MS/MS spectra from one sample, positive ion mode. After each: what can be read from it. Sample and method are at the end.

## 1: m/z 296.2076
m/z:45.037; rel:29
m/z:55.056; rel:5; ion:C4H7+
m/z:57.071; rel:9; ion:C4H9+
m/z:73.030; rel:100; ion:C3H5O2+
m/z:73.066; rel:4
m/z:89.060; rel:100; ion:C4H9O2+
m/z:101.097; rel:42; ion:C6H13O+
m/z:102.129; rel:11
m/z:109.104; rel:4
m/z:133.085; rel:47
m/z:134.093; rel:5
m/z:145.123; rel:29; ion:C8H17O2+
m/z:177.113; rel:3
m/z:195.117; rel:7
m/z:207.157; rel:5
m/z:251.184; rel:38; ion:C12H27O5+ loss of CH3NO
m/z:279.191; rel:7
-> Ion C13H30NO6+, likely [M+NH4]+ of C13H26O6; structure open. Confidence 0.92. RT = 10.0 min.
Candidates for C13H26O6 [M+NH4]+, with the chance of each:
CCCCOCCOCCOCCOCCOC=O (in silico) (22%)
not listed (78%)

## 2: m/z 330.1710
m/z:77.040; rel:13; ion:C6H5+
m/z:91.054; rel:27; ion:C7H7+
m/z:103.054; rel:8; ion:C8H7+
m/z:105.071; rel:78
m/z:107.049; rel:57; ion:C7H7O+
m/z:115.054; rel:12; ion:C9H7+
m/z:121.064; rel:33; ion:C8H9O+
m/z:131.050; rel:11
m/z:131.084; rel:11
m/z:133.065; rel:100; ion:C9H9O+
m/z:145.063; rel:20
m/z:147.082; rel:13; ion:C10H11O+
m/z:159.080; rel:23; ion:C11H11O+
m/z:163.076; rel:60; ion:C10H11O2+
m/z:177.093; rel:11
m/z:189.093; rel:22; ion:C12H13O2+
m/z:207.101; rel:11
m/z:330.171; rel:26; ion:C19H24NO4+ precursor
-> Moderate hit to 2,2`-{Methylenebis[(4,1-phenylene)oxymethylene]}bis(oxirane), c1cc(OCC2CO2)ccc1Cc1ccc(OCC2CO2)cc1; C19H20O4 as [M+NH4]+. The formula is firmer than the structure. RT = 10.0 min

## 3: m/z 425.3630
m/z:43.022; rel:4
m/z:43.061; rel:6
m/z:57.074; rel:26
m/z:69.070; rel:11
m/z:71.086; rel:60; ion:C5H11+
m/z:79.060; rel:3
m/z:81.071; rel:56; ion:C6H9+
m/z:85.101; rel:49; ion:C6H13+
m/z:109.066; rel:67; ion:C7H9O+
m/z:109.102; rel:9
m/z:127.074; rel:29; ion:C7H11O2+
m/z:127.147; rel:34; ion:C9H19+
m/z:135.111; rel:3
m/z:155.069; rel:100; ion:C8H11O3+
m/z:191.178; rel:4
m/z:245.040; rel:5
m/z:281.204; rel:15
m/z:425.361; rel:18; ion:C26H49O4+ precursor
-> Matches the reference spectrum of DINCH. Formula C26H48O4, ion [M+H]+, structure C(CCCOC(=O)C1CCCCC1C(=O)OCCCCCCC(C)C)CCC(C)C. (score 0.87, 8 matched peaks). RT = 10.1 min

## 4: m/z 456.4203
m/z:60.083; rel:16
m/z:81.073; rel:6
m/z:83.085; rel:7; ion:C6H11+
m/z:85.065; rel:4; ion:C5H9O+
m/z:85.101; rel:4; ion:C6H13+
m/z:95.084; rel:7; ion:C7H11+
m/z:97.101; rel:7; ion:C7H13+
m/z:107.057; rel:6
m/z:109.101; rel:8; ion:C8H13+
m/z:121.065; rel:61; ion:C8H9O+
m/z:123.116; rel:6; ion:C9H15+
m/z:149.136; rel:6
m/z:161.099; rel:13
m/z:163.145; rel:4
m/z:165.163; rel:6; ion:C12H21+
m/z:217.158; rel:5; ion:C15H21O+
m/z:231.172; rel:7
m/z:397.345; rel:100; ion:C28H45O+ loss of C3H9N
-> Composition C31H54NO+; not identified further. Confidence 0.97. RT = 10.2 min

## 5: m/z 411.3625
m/z:69.072; rel:5
m/z:71.087; rel:5; ion:C5H11+
m/z:77.040; rel:5; ion:C6H5+
m/z:81.071; rel:8; ion:C6H9+
m/z:85.102; rel:5; ion:C6H13+
m/z:91.055; rel:5; ion:C7H7+
m/z:95.086; rel:14; ion:C7H11+
m/z:97.102; rel:6; ion:C7H13+
m/z:109.102; rel:11; ion:C8H13+
m/z:111.118; rel:5; ion:C8H15+
m/z:121.065; rel:100; ion:C8H9O+
m/z:123.117; rel:6; ion:C9H15+
m/z:135.081; rel:11; ion:C9H11O+
m/z:147.080; rel:21; ion:C10H11O+
m/z:159.081; rel:4; ion:C11H11O+
m/z:161.096; rel:14; ion:C11H13O+
m/z:175.112; rel:7; ion:C12H15O+
m/z:411.360; rel:14; ion:C29H47O+ precursor
-> Composition C29H47O+; not identified further. Confidence 1.00. RT = 10.3 min.
Candidates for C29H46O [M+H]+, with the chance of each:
stigmast-1,4-dien-3-one, CCC(CCC(C)C1CCC2C3CCC4=CC(=O)C=CC4(C)C3CCC12C)C(C)C (40%)
5DFB5B8A-B23B-476A-A16D-E3081D5A7195, CCC(CCC(C)C1CCC2C3CCC4=CC=CC(=O)C4(C)C3CCC12C)C(C)C (4%)
not listed (56%)

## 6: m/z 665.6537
m/z:100.113; rel:8; ion:C6H14N+
m/z:364.358; rel:10; ion:C24H46NO+
m/z:366.374; rel:10; ion:C24H48NO+
m/z:381.384; rel:29; ion:C24H49N2O+
m/z:383.399; rel:29; ion:C24H51N2O+
m/z:474.313; rel:3
m/z:530.375; rel:3
m/z:586.437; rel:6
m/z:647.641; rel:100; ion:C42H83N2O2+ loss of H2O
m/z:648.644; rel:17
m/z:665.652; rel:35; ion:C42H85N2O3+ precursor
-> Composition C42H85N2O3+; not identified further. Likely class: Fatty Acyls. Confidence 1.00. RT = 10.5 min

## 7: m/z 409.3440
m/z:55.055; rel:6; ion:C4H7+
m/z:57.078; rel:3
m/z:69.070; rel:8; ion:C5H9+
m/z:81.071; rel:2; ion:C6H9+
m/z:83.087; rel:25; ion:C6H11+
m/z:95.087; rel:7; ion:C7H11+
m/z:97.105; rel:5
m/z:105.070; rel:3; ion:C8H9+
m/z:107.088; rel:2
m/z:133.066; rel:4; ion:C9H9O+
m/z:133.099; rel:4
m/z:134.066; rel:5
m/z:161.087; rel:3
m/z:161.131; rel:2
m/z:173.094; rel:4
m/z:182.084; rel:2
m/z:271.205; rel:5; ion:C19H27O+
m/z:409.343; rel:100; ion:C29H45O+ precursor
-> Composition C29H45O+; not identified further. Likely class: Steroids and steroid derivatives. Confidence 0.99. RT = 10.5 min.
Candidates, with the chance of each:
CCC(C=CC(C)C1CCC2C3CC(=O)C4=CC=CCC4(C)C3CCC12C)C(C)C as [M+H]+ (9%)
CCC(C=CC(C)C1CCC2C3C(=O)C=C4C=CCCC4(C)C3CCC12C)C(C)C as [M+H]+ (6%)
CCC(C=CC(C)C1CCC2C3C=CC4(OO)CC(O)CCC4(C)C3CCC12C)C(C)C as [M+H-2H2O]+ (4%)
not listed (81%)

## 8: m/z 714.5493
m/z:258.245; rel:5; ion:C15H32NO2+
m/z:259.242; rel:7; ion:C19H31+
m/z:262.251; rel:13; ion:C18H32N+
m/z:276.270; rel:42; ion:C19H34N+
m/z:294.281; rel:3
m/z:296.264; rel:2
m/z:324.286; rel:2
m/z:336.286; rel:2
m/z:348.300; rel:2
m/z:354.298; rel:7; ion:C21H40NO3+
m/z:504.466; rel:2
m/z:504.486; rel:3
m/z:516.477; rel:40; ion:C34H62NO2+
m/z:518.496; rel:10; ion:C34H64NO2+
m/z:534.485; rel:53; ion:C34H64NO3+
m/z:679.534; rel:2
m/z:696.536; rel:100; ion:C40H74NO8+ loss of H2O
m/z:697.556; rel:2
-> Ion C40H76NO9+, likely [M+H]+ of C40H75NO9; structure open. Likely class: Sphingolipids. Confidence 0.97. RT = 10.5 min

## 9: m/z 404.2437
m/z:57.036; rel:7
m/z:91.055; rel:14; ion:C7H7+
m/z:93.072; rel:7; ion:C7H9+
m/z:99.046; rel:8; ion:C5H7O2+
m/z:105.070; rel:38; ion:C8H9+
m/z:107.049; rel:86; ion:C7H7O+
m/z:117.076; rel:8
m/z:119.051; rel:19; ion:C8H7O+
m/z:119.083; rel:31
m/z:121.065; rel:53; ion:C8H9O+
m/z:133.066; rel:100; ion:C9H9O+
m/z:135.082; rel:23; ion:C9H11O+
m/z:145.066; rel:19; ion:C10H9O+
m/z:147.080; rel:53; ion:C10H11O+
m/z:163.076; rel:94; ion:C10H11O2+
m/z:173.102; rel:23
m/z:182.070; rel:10
m/z:263.167; rel:16; ion:C16H23O3+
-> Composition C23H34NO5+; not identified further. Confidence 0.98. RT = 10.6 min

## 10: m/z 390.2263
m/z:77.041; rel:5
m/z:91.055; rel:10; ion:C7H7+
m/z:105.070; rel:27; ion:C8H9+
m/z:107.049; rel:37; ion:C7H7O+
m/z:111.044; rel:6; ion:C6H7O2+
m/z:119.085; rel:8; ion:C9H11+
m/z:121.065; rel:19; ion:C8H9O+
m/z:133.064; rel:100; ion:C9H9O+
m/z:135.080; rel:9; ion:C9H11O+
m/z:145.063; rel:9
m/z:147.080; rel:37; ion:C10H11O+
m/z:155.071; rel:8; ion:C8H11O3+
m/z:163.075; rel:33; ion:C10H11O2+
m/z:165.090; rel:7; ion:C10H13O2+
m/z:173.080; rel:17; ion:C8H13O4+
m/z:181.085; rel:17; ion:C10H13O3+
m/z:207.100; rel:5; ion:C12H15O3+
m/z:373.186; rel:19
-> Composition C22H32NO5+; not identified further. Confidence 0.99. RT = 10.6 min

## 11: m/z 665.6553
m/z:100.113; rel:7; ion:C6H14N+
m/z:364.357; rel:8; ion:C24H46NO+
m/z:366.375; rel:7; ion:C24H48NO+
m/z:381.385; rel:25; ion:C24H49N2O+
m/z:383.400; rel:28; ion:C24H51N2O+
m/z:647.642; rel:100; ion:C42H83N2O2+ loss of H2O
m/z:648.647; rel:3
m/z:665.653; rel:38; ion:C42H85N2O3+ precursor
-> Composition C42H85N2O3+; not identified further. Likely class: Fatty Acyls. Confidence 1.00. RT = 10.6 min

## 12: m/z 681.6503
m/z:100.113; rel:5; ion:C6H14N+
m/z:364.358; rel:11; ion:C24H46NO+
m/z:381.385; rel:40; ion:C24H49N2O+
m/z:383.397; rel:5; ion:C24H51N2O+
m/z:645.628; rel:100; ion:C42H81N2O2+ loss of 2 H2O
m/z:647.650; rel:4
m/z:663.637; rel:28; ion:C42H83N2O3+ loss of H2O
m/z:681.646; rel:47; ion:C42H85N2O4+ precursor
-> Ion C42H85N2O4+, likely [M+H]+ of C42H84N2O4; structure open. Likely class: Fatty Acyls. Confidence 0.98. RT = 10.6 min.
Candidates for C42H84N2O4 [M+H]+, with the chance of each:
CCCCCCC(O)CCCCCCCCCCC(=O)NCCCCCCNC(=O)CCCCCCCCCCC(O)CCCCCC (46%)
CCCCCCCCC(O)CCCCCCCCC(=O)NCCCCCCNC(=O)CCCCCCCCC(O)CCCCCCCC (5%)
not listed (49%)

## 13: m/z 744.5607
m/z:105.072; rel:2
m/z:184.073; rel:4
m/z:237.224; rel:2
m/z:283.228; rel:4; ion:C17H31O3+
m/z:311.259; rel:100; ion:C19H35O3+
m/z:339.289; rel:2
m/z:384.327; rel:8; ion:C26H42NO+
m/z:386.340; rel:26
m/z:401.356; rel:9
m/z:403.369; rel:14
m/z:547.472; rel:79; ion:C35H63O4+
m/z:565.484; rel:16; ion:C35H65O5+
m/z:667.612; rel:75
m/z:685.622; rel:25
m/z:723.600; rel:20
m/z:744.550; rel:13
-> Fragments are those of a monogalactosyldiacylglycerol. Mass fits MGDG 16:1_16:1, C41H74O10, as [M+NH4]+. RT = 10.6 min

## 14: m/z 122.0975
m/z:41.042; rel:3
m/z:51.025; rel:3
m/z:53.040; rel:7; ion:C4H5+ loss of C4H7N
m/z:65.040; rel:5; ion:C5H5+ loss of C3H7N
m/z:66.048; rel:5
m/z:77.040; rel:39; ion:C6H5+ loss of C2H7N
m/z:78.035; rel:4; ion:C5H4N+ loss of C3H8
m/z:79.056; rel:43; ion:C6H7+ loss of C2H5N
m/z:80.050; rel:4; ion:C5H6N+ loss of C3H6
m/z:81.071; rel:5; ion:C6H9+ loss of C2H3N
m/z:91.055; rel:2; ion:C7H7+ loss of CH5N
m/z:92.051; rel:5; ion:C6H6N+ loss of C2H6
m/z:94.064; rel:2; ion:C6H8N+ loss of C2H4
m/z:105.053; rel:4
m/z:106.065; rel:39; ion:C7H8N+ loss of CH4
m/z:107.072; rel:19
m/z:120.082; rel:11
m/z:122.097; rel:100; ion:C8H12N+ precursor
-> Ion C8H12N+, likely [M+H]+ of C8H11N; structure open. Likely class: Pyridines and derivatives. Confidence 0.99. RT = 10.6 min.
Candidates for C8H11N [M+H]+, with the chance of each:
2,4,6-Trimethylpyridine, Cc1cc(C)nc(C)c1 (28%)
2,3,6-trimethylpyridine, Cc1ccc(C)c(C)n1 (6%)
2,3,5-Trimethylpyridine, Cc1cnc(C)c(C)c1 (4%)
not listed (62%)

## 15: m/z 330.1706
m/z:77.041; rel:10
m/z:79.056; rel:8
m/z:91.056; rel:39; ion:C7H7+
m/z:103.056; rel:15; ion:C8H7+
m/z:105.071; rel:95
m/z:107.051; rel:63; ion:C7H7O+
m/z:115.055; rel:13; ion:C9H7+
m/z:121.066; rel:34; ion:C8H9O+
m/z:131.050; rel:14
m/z:133.066; rel:100; ion:C9H9O+
m/z:145.066; rel:15; ion:C10H9O+
m/z:147.080; rel:10; ion:C10H11O+
m/z:159.083; rel:27
m/z:163.077; rel:67; ion:C10H11O2+
m/z:171.081; rel:14; ion:C12H11O+
m/z:177.093; rel:11
m/z:189.094; rel:20
m/z:330.171; rel:12; ion:C19H24NO4+ precursor
-> [M+NH4]+ of C19H20O4. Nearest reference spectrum 2,2`-{Methylenebis[(4,1-phenylene)oxymethylene]}bis(oxirane), c1cc(OCC2CO2)ccc1Cc1ccc(OCC2CO2)cc1; the fit is partial, so an isomer is as likely. RT = 10.6 min

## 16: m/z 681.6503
m/z:100.113; rel:5; ion:C6H14N+
m/z:364.359; rel:9; ion:C24H46NO+
m/z:381.384; rel:38; ion:C24H49N2O+
m/z:645.628; rel:100; ion:C42H81N2O2+ loss of 2 H2O
m/z:663.640; rel:28; ion:C42H83N2O3+ loss of H2O
m/z:681.648; rel:48; ion:C42H85N2O4+ precursor
-> Ion C42H85N2O4+, likely [M+H]+ of C42H84N2O4; structure open. Likely class: Fatty Acyls. Confidence 0.98. RT = 10.6 min.
Candidates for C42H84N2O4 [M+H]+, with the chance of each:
CCCCCCC(O)CCCCCCCCCCC(=O)NCCCCCCNC(=O)CCCCCCCCCCC(O)CCCCCC (46%)
CCCCCCCCC(O)CCCCCCCCC(=O)NCCCCCCNC(=O)CCCCCCCCC(O)CCCCCCCC (5%)
not listed (49%)

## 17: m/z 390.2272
m/z:91.055; rel:8; ion:C7H7+
m/z:105.070; rel:26; ion:C8H9+
m/z:107.050; rel:39; ion:C7H7O+
m/z:111.044; rel:5; ion:C6H7O2+
m/z:119.085; rel:7; ion:C9H11+
m/z:121.065; rel:17; ion:C8H9O+
m/z:133.065; rel:100; ion:C9H9O+
m/z:135.080; rel:11; ion:C9H11O+
m/z:145.064; rel:15; ion:C10H9O+
m/z:147.081; rel:41; ion:C10H11O+
m/z:155.071; rel:8; ion:C8H11O3+
m/z:163.075; rel:37; ion:C10H11O2+
m/z:173.082; rel:18; ion:C8H13O4+
m/z:181.088; rel:23; ion:C10H13O3+
m/z:207.103; rel:8; ion:C12H15O3+
m/z:239.110; rel:5
m/z:331.158; rel:8; ion:C19H23O5+ loss of C3H9N
m/z:373.185; rel:27
-> Composition C22H32NO5+; not identified further. Confidence 0.99. RT = 10.6 min

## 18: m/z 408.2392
m/z:57.077; rel:5
m/z:77.040; rel:4
m/z:80.052; rel:26
m/z:91.058; rel:2
m/z:105.073; rel:40
m/z:107.050; rel:73; ion:C7H7O+
m/z:109.063; rel:5
m/z:117.068; rel:12
m/z:119.085; rel:12; ion:C9H11+
m/z:133.064; rel:100; ion:C9H9O+
m/z:145.063; rel:21
m/z:147.079; rel:37
m/z:149.022; rel:40; ion:C8H5O3+
m/z:167.042; rel:6
m/z:181.084; rel:76
m/z:214.253; rel:9
m/z:223.136; rel:6
-> Composition C22H34NO6+; not identified further. This ion alone may not settle the call. Confidence 0.90. RT = 10.6 min

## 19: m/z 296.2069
m/z:45.036; rel:44
m/z:55.055; rel:13; ion:C4H7+
m/z:57.073; rel:17
m/z:73.029; rel:100; ion:C3H5O2+
m/z:81.073; rel:11
m/z:87.047; rel:15
m/z:89.060; rel:93; ion:C4H9O2+
m/z:101.097; rel:20; ion:C6H13O+
m/z:101.108; rel:6
m/z:102.129; rel:6
m/z:133.085; rel:32; ion:C6H13O3+
m/z:137.139; rel:9
m/z:145.124; rel:15; ion:C8H17O2+
m/z:149.025; rel:7
m/z:177.117; rel:18
m/z:195.121; rel:16
m/z:251.187; rel:77; ion:C12H27O5+ loss of CH3NO
m/z:279.184; rel:7
-> Ion C13H30NO6+, likely [M+NH4]+ of C13H26O6; structure open. Confidence 0.91. RT = 10.6 min.
Candidates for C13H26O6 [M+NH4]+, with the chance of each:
CCCCOCCOCCOCCOCCOC=O (in silico) (22%)
not listed (78%)

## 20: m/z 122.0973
m/z:41.042; rel:2
m/z:51.026; rel:2
m/z:53.042; rel:4
m/z:65.040; rel:2; ion:C5H5+ loss of C3H7N
m/z:66.047; rel:1
m/z:67.054; rel:2; ion:C5H7+ loss of C3H5N
m/z:70.065; rel:1
m/z:77.039; rel:27; ion:C6H5+ loss of C2H7N
m/z:78.035; rel:2; ion:C5H4N+ loss of C3H8
m/z:79.056; rel:29; ion:C6H7+ loss of C2H5N
m/z:80.052; rel:3
m/z:81.071; rel:6; ion:C6H9+ loss of C2H3N
m/z:92.050; rel:4; ion:C6H6N+ loss of C2H6
m/z:94.067; rel:2
m/z:106.065; rel:25; ion:C7H8N+ loss of CH4
m/z:107.073; rel:16
m/z:120.081; rel:9
m/z:122.097; rel:100; ion:C8H12N+ precursor
-> Ion C8H12N+, likely [M+H]+ of C8H11N; structure open. Likely class: Pyridines and derivatives. Confidence 0.99. RT = 10.7 min.
Candidates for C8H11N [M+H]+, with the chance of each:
2,4,6-Trimethylpyridine, Cc1cc(C)nc(C)c1 (28%)
2,3,6-trimethylpyridine, Cc1ccc(C)c(C)n1 (6%)
2,3,5-Trimethylpyridine, Cc1cnc(C)c(C)c1 (4%)
not listed (62%)

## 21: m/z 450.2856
m/z:91.052; rel:9
m/z:105.070; rel:20; ion:C8H9+
m/z:107.049; rel:34; ion:C7H7O+
m/z:119.087; rel:14; ion:C9H11+
m/z:121.065; rel:12; ion:C8H9O+
m/z:133.067; rel:100; ion:C9H9O+
m/z:135.081; rel:9; ion:C9H11O+
m/z:145.068; rel:15
m/z:147.081; rel:73; ion:C10H11O+
m/z:163.077; rel:15; ion:C10H11O2+
m/z:165.097; rel:21
m/z:181.089; rel:52
m/z:189.127; rel:7; ion:C13H17O+
m/z:223.133; rel:38; ion:C13H19O3+
m/z:245.147; rel:6
m/z:349.182; rel:8
m/z:373.197; rel:14
m/z:433.256; rel:21; ion:C25H37O6+ loss of NH3
-> Composition C25H40NO6+; not identified further. Likely class: Benzene and substituted derivatives. Confidence 0.99. RT = 10.7 min

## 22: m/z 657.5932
m/z:105.073; rel:6
m/z:131.087; rel:4; ion:C10H11+
m/z:145.099; rel:2
m/z:355.291; rel:5
m/z:358.308; rel:56; ion:C24H40NO+
m/z:367.295; rel:8; ion:C21H39N2O3+
m/z:375.336; rel:18; ion:C24H43N2O+
m/z:384.324; rel:46; ion:C26H42NO+
m/z:401.351; rel:21; ion:C26H45N2O+
m/z:401.382; rel:3
m/z:622.565; rel:5
m/z:637.444; rel:3
m/z:639.583; rel:100; ion:C42H75N2O2+ loss of H2O
-> Ion C42H77N2O3+, likely [M+H]+ of C42H76N2O3; structure open. Likely class: Fatty Acyls. Confidence 0.84. RT = 10.7 min

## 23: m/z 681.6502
m/z:100.113; rel:5; ion:C6H14N+
m/z:364.359; rel:12; ion:C24H46NO+
m/z:381.385; rel:35; ion:C24H49N2O+
m/z:645.629; rel:100; ion:C42H81N2O2+ loss of 2 H2O
m/z:663.638; rel:26; ion:C42H83N2O3+ loss of H2O
m/z:681.650; rel:48; ion:C42H85N2O4+ precursor
-> Composition C42H85N2O4+; not identified further. Likely class: Fatty Acyls. Confidence 0.98. RT = 10.7 min

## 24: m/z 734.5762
m/z:252.272; rel:3
m/z:264.268; rel:4
m/z:265.254; rel:2
m/z:272.258; rel:3
m/z:282.279; rel:13; ion:C18H36NO+
m/z:300.288; rel:4; ion:C18H38NO2+
m/z:314.262; rel:2
m/z:381.385; rel:16
m/z:384.331; rel:2
m/z:518.498; rel:4
m/z:536.501; rel:10; ion:C34H66NO3+
m/z:554.514; rel:72; ion:C34H68NO4+
m/z:572.523; rel:100; ion:C34H70NO5+
m/z:645.612; rel:11
m/z:667.614; rel:4
m/z:681.597; rel:4
m/z:716.585; rel:2
m/z:717.613; rel:6
-> Ion C40H80NO10+, likely [M+H]+ of C40H79NO10; structure open. Likely class: Sphingolipids. Confidence 0.97. RT = 10.7 min

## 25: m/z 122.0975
m/z:41.042; rel:3
m/z:42.036; rel:2
m/z:51.024; rel:2; ion:C4H3+ loss of C4H9N
m/z:53.040; rel:8
m/z:65.039; rel:4; ion:C5H5+ loss of C3H7N
m/z:66.047; rel:3
m/z:67.056; rel:1
m/z:77.039; rel:31; ion:C6H5+ loss of C2H7N
m/z:78.035; rel:4; ion:C5H4N+ loss of C3H8
m/z:79.055; rel:38; ion:C6H7+ loss of C2H5N
m/z:80.049; rel:5; ion:C5H6N+ loss of C3H6
m/z:81.070; rel:3; ion:C6H9+ loss of C2H3N
m/z:92.050; rel:3; ion:C6H6N+ loss of C2H6
m/z:94.065; rel:2; ion:C6H8N+ loss of C2H4
m/z:106.065; rel:29; ion:C7H8N+ loss of CH4
m/z:107.072; rel:17
m/z:120.081; rel:10
m/z:122.096; rel:100; ion:C8H12N+ precursor
-> Ion C8H12N+, likely [M+H]+ of C8H11N; structure open. Likely class: Pyridines and derivatives. Confidence 1.00. RT = 10.7 min.
Candidates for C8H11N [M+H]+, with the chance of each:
2,4,6-Trimethylpyridine, Cc1cc(C)nc(C)c1 (28%)
2,3,6-trimethylpyridine, Cc1ccc(C)c(C)n1 (6%)
2,3,5-Trimethylpyridine, Cc1cnc(C)c(C)c1 (4%)
not listed (62%)

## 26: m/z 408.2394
m/z:80.053; rel:11
m/z:91.053; rel:10; ion:C7H7+
m/z:105.070; rel:30; ion:C8H9+
m/z:107.050; rel:42; ion:C7H7O+
m/z:121.065; rel:11; ion:C8H9O+
m/z:133.064; rel:100; ion:C9H9O+
m/z:135.088; rel:6
m/z:145.068; rel:13
m/z:147.083; rel:33
m/z:149.024; rel:20; ion:C8H5O3+
m/z:163.072; rel:17
m/z:165.089; rel:12
m/z:181.085; rel:78; ion:C10H13O3+
m/z:223.137; rel:20
m/z:349.173; rel:6
-> Composition C22H34NO6+; not identified further. Confidence 0.99. RT = 10.7 min

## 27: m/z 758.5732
m/z:184.074; rel:53; ion:C5H15NO4P+
m/z:262.250; rel:5
m/z:311.257; rel:4; ion:C19H35O3+
m/z:325.270; rel:4
m/z:339.300; rel:2
m/z:386.342; rel:2; ion:C26H44NO+
m/z:395.383; rel:6
m/z:399.334; rel:2
m/z:403.372; rel:2
m/z:561.494; rel:5; ion:C36H65O4+
m/z:575.489; rel:2
m/z:665.601; rel:2
m/z:667.620; rel:2
m/z:681.587; rel:3
m/z:695.650; rel:14
m/z:713.647; rel:3
m/z:723.508; rel:3
m/z:758.570; rel:100; ion:C42H81NO8P+ precursor
-> PC 34:2, C42H80NO8P, [M+H]+; phosphatidylcholine by its class-specific fragments. RT = 10.8 min

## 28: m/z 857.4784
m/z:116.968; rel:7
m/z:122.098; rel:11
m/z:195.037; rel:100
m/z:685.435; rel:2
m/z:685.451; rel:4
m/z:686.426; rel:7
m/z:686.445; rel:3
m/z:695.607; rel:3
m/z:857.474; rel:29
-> No annotation. RT = 10.9 min

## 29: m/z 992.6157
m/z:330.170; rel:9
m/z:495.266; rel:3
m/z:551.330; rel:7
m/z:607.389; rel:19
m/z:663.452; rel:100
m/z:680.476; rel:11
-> Not annotated. RT = 10.9 min

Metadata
Source given for the study: unidentified soil organisms
Mass spectrometer: TripleTOF 5600
Method: positive mode, TripleTOF 5600
Material: soil
Data set: Nitrogen deposition soil samples
Keywords: untargeted soil metabolomics
